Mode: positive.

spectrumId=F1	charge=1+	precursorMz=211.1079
211.1079, 999 <precursor>
195.1133, 28
195.0768, 18 <C9H11N2O3+ (CH4 lost)>
194.0816, 56 <C10H12NO3+ (NH3 lost)>
193.0977, 35 <C10H13N2O2+ (H2O lost)>
168.0656, 23 <C8H10NO3+ (C2H5N lost)>
166.0974, 13
166.0864, 38 <C9H12NO2+ (CH3NO lost)>
165.1024, 15 <C9H13N2O+ (CH2O2 lost)>
165.0660, 41 <C8H9N2O2+ (C2H6O lost)>
164.0706, 18 <C9H10NO2+ (CH5NO lost)>
157.0131, 14
151.0866, 16 <C8H11N2O+ (C2H4O2 lost)>
149.0598, 32 <C9H9O2+ (CH6N2O lost)>
141.0661, 189 <C6H9N2O2+ (C4H6O lost)>
140.0345, 46 <C6H6NO3+ (C4H9N lost)>
132.1021, 19
129.0184, 35
126.0551, 103 <C6H8NO2+ (C4H7NO lost)>
125.0711, 20 <C6H9N2O+ (C4H6O2 lost)>
124.0761, 13 <C7H10NO+ (C3H5NO2 lost)>
116.0707, 53 <C5H10NO2+ (C5H5NO lost)>
110.0714, 21
110.0601, 37 <C6H8NO+>
108.0444, 79 <C6H6NO+>
105.0335, 24 <C7H5O+>
99.0441, 14 <C5H7O2+>
96.0443, 34 <C5H6NO+>
87.0441, 124 <C4H7O2+>
86.0965, 39 <C5H12N+>
85.0284, 15 <C4H5O2+>
84.0808, 24 <C5H10N+>
83.0604, 13 <C4H7N2+>
71.0494, 51 <C4H7O+>
70.0654, 202 <C4H8N+>
69.0338, 14 <C4H5O+>
$$$$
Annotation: Ion formula C10H15N2O3+; adduct and structure open. tR 19 s.

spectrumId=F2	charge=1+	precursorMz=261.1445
261.1443, 118 <precursor>
243.1703, 36
215.1391, 36 <C10H19N2O3+ (CH2O2 lost)>
148.0606, 218 <C5H10NO4+>
147.1129, 33 <C6H15N2O2+>
130.0865, 46 <C6H12NO2+>
130.0501, 52 <C5H8NO3+>
129.1024, 80 <C6H13N2O+>
87.0998, 55
86.0965, 999 <C5H12N+>
84.0809, 337 <C5H10N+>
72.0810, 30 <C4H10N+>
$$$$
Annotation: Neutral formula C11H20N2O5 ([M+H]+); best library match Leu-Glu, SMILES C(=O)(O)CCC(NC(=O)C(N)CC(C)C)C(=O)O. A positional isomer or stereoisomer could give the same spectrum. Belongs to Carboxylic acids and derivatives. tR 23 s.

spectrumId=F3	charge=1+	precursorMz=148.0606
148.0606, 78 <precursor>
130.0501, 294 <C5H8NO3+ (H2O lost)>
102.0550, 333 <C4H8NO2+ (CH2O2 lost)>
85.0478, 50
84.0808, 39
84.0445, 999 <C4H6NO+ (CH2O2 + H2O lost)>
$$$$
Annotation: [M+H]+, C5H9NO4, NC(CCC(=O)O)C(=O)O, glutamic acid [level 2]. Belongs to Organic acids and derivatives > Carboxylic acids and derivatives. May be an in-source fragment of F2. tR 26 s.

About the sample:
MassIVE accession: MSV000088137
